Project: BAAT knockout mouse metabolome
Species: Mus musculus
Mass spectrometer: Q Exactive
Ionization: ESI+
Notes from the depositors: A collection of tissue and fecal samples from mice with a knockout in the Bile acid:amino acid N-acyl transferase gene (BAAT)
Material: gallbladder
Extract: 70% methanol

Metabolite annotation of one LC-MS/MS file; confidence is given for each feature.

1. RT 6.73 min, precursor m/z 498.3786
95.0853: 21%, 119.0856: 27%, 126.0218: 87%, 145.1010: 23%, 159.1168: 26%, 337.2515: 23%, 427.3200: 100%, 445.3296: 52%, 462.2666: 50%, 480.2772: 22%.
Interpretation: Likely formula C28H48O6 ([M+NH4]+, ion C28H52NO6+). Class: Steroids and steroid derivatives. (p = 0.96).
Structure candidates for C28H48O6 [M+NH4]+, most likely first: 8% COC(=O)C(CO)CCCC(C)C1CCC2C3C(O)CC4CC(O)CCC4(C)C3CC(O)C12C; 7% CC(C)C(CCC(C)C1CCC2C3C(O)CC4CC(O)C(O)CC4(C)C3CC(O)C12C)C(=O)O; 6% CC(CCC(C)(O)C(C)C(=O)O)C1CCC2C3C(O)CC4CC(O)CCC4(C)C3CC(O)C12C; 79% something else
Peaks: 95.0853 C7H11+; 119.0856 C9H11+; 145.1010 C11H13+; 159.1168 C12H15+; 427.3200 C28H43O3+ loss of H9NO3; 445.3296 C28H45O4+ loss of 2 H2O + NH3

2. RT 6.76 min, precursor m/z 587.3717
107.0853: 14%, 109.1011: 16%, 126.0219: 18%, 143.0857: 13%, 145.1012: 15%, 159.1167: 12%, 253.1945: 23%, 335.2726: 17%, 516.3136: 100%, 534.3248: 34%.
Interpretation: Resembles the [M+NH4]+ spectrum of Taurocholic acid (CC(CCC(=O)NCCS(=O)(=O)O)C1CCC2C3C(O)CC4CC(O)CCC4(C)C3CC(O)C12C, m/z 533.3255); the precursor differs by +C4H6. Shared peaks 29, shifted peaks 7. Ion C30H55N2O7S+, neutral C30H51NO7S. The formula is firmer than the structure.
Peaks: 107.0853 C8H11+; 109.1011 C8H13+; 126.0219 C2H8NO3S+; 143.0857 C11H11+; 145.1012 C11H13+; 159.1167 C12H15+; 253.1945 C19H25+; 516.3136 C30H46NO4S+ loss of H9NO3; 534.3248 C30H48NO5S+ loss of 2 H2O + NH3

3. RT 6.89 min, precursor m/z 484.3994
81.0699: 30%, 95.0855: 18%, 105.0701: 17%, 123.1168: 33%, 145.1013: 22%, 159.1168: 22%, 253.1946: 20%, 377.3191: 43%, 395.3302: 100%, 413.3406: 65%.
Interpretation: Ion formula C28H54NO5+; adduct and structure open. Class: Steroids and steroid derivatives. (p = 1.00).
Peaks: 81.0699 C6H9+; 95.0855 C7H11+; 105.0701 C8H9+; 123.1168 C9H15+; 145.1013 C11H13+; 159.1168 C12H15+; 253.1946 C19H25+; 395.3302 C28H43O+ loss of H11NO4; 413.3406 C28H45O2+ loss of H9NO3

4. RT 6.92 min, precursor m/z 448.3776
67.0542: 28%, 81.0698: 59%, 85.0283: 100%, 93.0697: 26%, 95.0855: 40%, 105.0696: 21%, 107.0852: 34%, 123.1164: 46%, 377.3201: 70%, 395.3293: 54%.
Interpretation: Ion formula probably C28H50NO3+. (p = 0.55).
Peaks: 67.0542 C5H7+; 81.0698 C6H9+; 85.0283 C4H5O2+; 93.0697 C7H9+; 95.0855 C7H11+; 105.0696 C8H9+; 107.0852 C8H11+; 123.1164 C9H15+; 377.3201 C28H41+ loss of H9NO3; 395.3293 C28H43O+ loss of 2 H2O + NH3

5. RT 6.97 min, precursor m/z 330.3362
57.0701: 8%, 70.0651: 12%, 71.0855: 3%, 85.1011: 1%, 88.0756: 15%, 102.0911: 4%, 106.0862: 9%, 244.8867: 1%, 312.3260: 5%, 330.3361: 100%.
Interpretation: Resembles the [M+H]+ spectrum of Lauryldiethanolamine (CCCCCCCCCCCCN(CCO)CCO, m/z 274.2741); the precursor differs by +C4H8. (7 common, 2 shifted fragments) Likely C20H43NO2, observed as [M+H]+. Most simply C4H8 more (longer chain), position undetermined.
Peaks: 57.0701 C4H9+; 70.0651 C4H8N+; 71.0855 C5H11+; 85.1011 C6H13+; 88.0756 C4H10NO+; 102.0911 C5H12NO+; 106.0862 C4H12NO2+; 312.3260 C20H42NO+ loss of H2O; 330.3361 C20H44NO2+ precursor

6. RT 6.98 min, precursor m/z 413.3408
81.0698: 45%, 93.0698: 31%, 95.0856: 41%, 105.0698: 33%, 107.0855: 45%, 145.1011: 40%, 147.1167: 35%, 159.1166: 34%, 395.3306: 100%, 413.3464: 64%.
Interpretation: Unassigned.

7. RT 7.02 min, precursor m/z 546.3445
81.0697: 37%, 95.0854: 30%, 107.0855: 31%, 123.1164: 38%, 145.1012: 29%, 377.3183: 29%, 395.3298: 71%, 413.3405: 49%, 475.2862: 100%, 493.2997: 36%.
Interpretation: Likely formula C28H48O7S ([M+NH4]+, ion C28H52NO7S+). Class: Steroids and steroid derivatives. (p = 0.97).
Peaks: 81.0697 C6H9+; 95.0854 C7H11+; 107.0855 C8H11+; 123.1164 C9H15+; 145.1012 C11H13+; 475.2862 C28H43O4S+ loss of H9NO3; 493.2997 C28H45O5S+ loss of 2 H2O + NH3

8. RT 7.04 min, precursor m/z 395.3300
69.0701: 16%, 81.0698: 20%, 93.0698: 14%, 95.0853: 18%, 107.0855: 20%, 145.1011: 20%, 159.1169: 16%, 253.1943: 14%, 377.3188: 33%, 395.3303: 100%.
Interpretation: Ion formula C28H43O+; adduct and structure open. Class: Steroids and steroid derivatives. (p = 1.00) Possibly an in-source product of 6.
Peaks: 69.0701 C5H9+; 81.0698 C6H9+; 93.0698 C7H9+; 95.0853 C7H11+; 107.0855 C8H11+; 145.1011 C11H13+; 159.1169 C12H15+; 253.1943 C19H25+; 377.3188 C28H41+ loss of H2O; 395.3303 C28H43O+ precursor

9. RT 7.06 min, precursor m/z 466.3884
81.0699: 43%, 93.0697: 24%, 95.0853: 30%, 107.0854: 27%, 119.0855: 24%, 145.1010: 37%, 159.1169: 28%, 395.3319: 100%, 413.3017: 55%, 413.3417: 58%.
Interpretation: Ion formula C28H52NO4+; adduct and structure open. Class: Steroids and steroid derivatives. (p = 1.00).
Peaks: 81.0699 C6H9+; 93.0697 C7H9+; 95.0853 C7H11+; 107.0854 C8H11+; 119.0855 C9H11+; 145.1010 C11H13+; 159.1169 C12H15+; 395.3319 C28H43O+ loss of H9NO3; 413.3417 C28H45O2+ loss of 2 H2O + NH3

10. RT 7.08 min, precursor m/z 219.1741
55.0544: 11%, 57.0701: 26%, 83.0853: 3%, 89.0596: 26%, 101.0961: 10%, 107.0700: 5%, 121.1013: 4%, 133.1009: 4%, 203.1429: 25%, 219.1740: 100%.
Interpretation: Ion formula C15H23O+; adduct and structure open. (p = 1.00).
Peaks: 55.0544 C4H7+; 57.0701 C4H9+; 83.0853 C6H11+; 101.0961 C6H13O+; 121.1013 C9H13+ loss of C6H10O; 133.1009 C10H13+ loss of C5H10O; 203.1429 C14H19O+ loss of CH4; 219.1740 C15H23O+ precursor

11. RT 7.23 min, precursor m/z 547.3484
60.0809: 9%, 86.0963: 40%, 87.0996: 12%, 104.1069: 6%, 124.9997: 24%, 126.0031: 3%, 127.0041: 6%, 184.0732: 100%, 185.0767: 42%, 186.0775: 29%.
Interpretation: Best formula C27H51N2O7P as [M+H]+; not identified further.
Peaks: 60.0809 C3H10N+; 86.0963 C5H12N+; 104.1069 C5H14NO+; 124.9997 C2H6O4P+; 184.0732 C5H15NO4P+

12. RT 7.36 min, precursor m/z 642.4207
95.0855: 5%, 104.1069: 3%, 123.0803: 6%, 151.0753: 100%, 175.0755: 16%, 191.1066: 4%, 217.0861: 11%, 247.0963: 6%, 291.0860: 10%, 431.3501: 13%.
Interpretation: Likely formula C34H56O10 ([M+NH4]+, ion C34H60NO10+). Class: Prenol lipids. (p = 0.94).
Peaks: 95.0855 C7H11+; 123.0803 C8H11O+; 151.0753 C9H11O2+; 175.0755 C11H11O2+; 217.0861 C13H13O3+; 247.0963 C14H15O4+; 291.0860 C15H15O6+; 431.3501 C28H47O3+

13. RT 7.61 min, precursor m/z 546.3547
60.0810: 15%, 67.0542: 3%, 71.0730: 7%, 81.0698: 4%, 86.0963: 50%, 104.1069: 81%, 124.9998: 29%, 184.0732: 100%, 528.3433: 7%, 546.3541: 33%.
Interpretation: Ion formula C28H53NO7P+; adduct and structure open. Class: Glycerophospholipids. (p = 1.00).
Peaks: 60.0810 C3H10N+; 86.0963 C5H12N+; 104.1069 C5H14NO+; 124.9998 C2H6O4P+; 184.0732 C5H15NO4P+; 528.3433 C28H51NO6P+ loss of H2O; 546.3541 C28H53NO7P+ precursor

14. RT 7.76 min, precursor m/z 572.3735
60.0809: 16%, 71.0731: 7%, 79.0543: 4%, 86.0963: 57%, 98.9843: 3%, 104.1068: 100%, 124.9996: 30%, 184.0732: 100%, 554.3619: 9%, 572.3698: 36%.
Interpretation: Lipid LPC 22:4 (C30H54NO7P, [M+H]+); chains and positions are not fixed. (p = 0.97).
Peaks: 60.0809 C3H10N+; 86.0963 C5H12N+; 104.1068 C5H14NO+; 124.9996 C2H6O4P+; 184.0732 C5H15NO4P+; 554.3619 C30H53NO6P+ loss of H2O; 572.3698 C30H55NO7P+ precursor

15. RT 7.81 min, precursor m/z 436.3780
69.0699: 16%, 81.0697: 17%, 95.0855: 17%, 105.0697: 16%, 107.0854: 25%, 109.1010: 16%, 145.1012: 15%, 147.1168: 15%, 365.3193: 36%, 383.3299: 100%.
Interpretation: Ion formula C27H50NO3+; adduct and structure open. Class: Steroids and steroid derivatives. (p = 1.00).
Peaks: 69.0699 C5H9+; 81.0697 C6H9+; 95.0855 C7H11+; 105.0697 C8H9+; 107.0854 C8H11+; 109.1010 C8H13+; 145.1012 C11H13+; 147.1168 C11H15+; 365.3193 C27H41+ loss of H9NO3; 383.3299 C27H43O+ loss of 2 H2O + NH3

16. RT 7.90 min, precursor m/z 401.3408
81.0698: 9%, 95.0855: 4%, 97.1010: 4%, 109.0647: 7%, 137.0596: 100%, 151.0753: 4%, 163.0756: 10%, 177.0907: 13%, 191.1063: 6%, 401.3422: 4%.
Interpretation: Ion formula C27H45O2+; adduct and structure open. Class: Prenol lipids. (p = 0.99).
Peaks: 81.0698 C6H9+; 95.0855 C7H11+; 97.1010 C7H13+; 109.0647 C7H9O+; 137.0596 C8H9O2+; 151.0753 C9H11O2+; 163.0756 C10H11O2+; 177.0907 C11H13O2+; 191.1063 C12H15O2+; 401.3422 C27H45O2+ precursor

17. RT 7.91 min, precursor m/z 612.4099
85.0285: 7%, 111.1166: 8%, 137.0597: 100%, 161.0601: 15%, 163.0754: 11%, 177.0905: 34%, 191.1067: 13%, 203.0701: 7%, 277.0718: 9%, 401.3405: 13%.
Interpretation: Likely formula C33H54O9 ([M+NH4]+, ion C33H58NO9+). Class: Prenol lipids. (p = 0.91).
Peaks: 85.0285 C4H5O2+; 111.1166 C8H15+; 137.0597 C8H9O2+; 161.0601 C10H9O2+; 163.0754 C10H11O2+; 177.0905 C11H13O2+; 191.1067 C12H15O2+; 203.0701 C12H11O3+; 401.3405 C27H45O2+

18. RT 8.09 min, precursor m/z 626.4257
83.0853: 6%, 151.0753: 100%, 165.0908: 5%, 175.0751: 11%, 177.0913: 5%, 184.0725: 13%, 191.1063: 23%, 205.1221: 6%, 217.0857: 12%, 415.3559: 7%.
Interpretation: Likely formula C34H56O9 ([M+NH4]+, ion C34H60NO9+). Class: Prenol lipids. (p = 0.94).
Peaks: 83.0853 C6H11+; 151.0753 C9H11O2+; 165.0908 C10H13O2+; 175.0751 C11H11O2+; 177.0913 C11H13O2+; 184.0725 C9H12O4+•; 191.1063 C12H15O2+; 205.1221 C13H17O2+; 217.0857 C13H13O3+; 415.3559 C28H47O2+
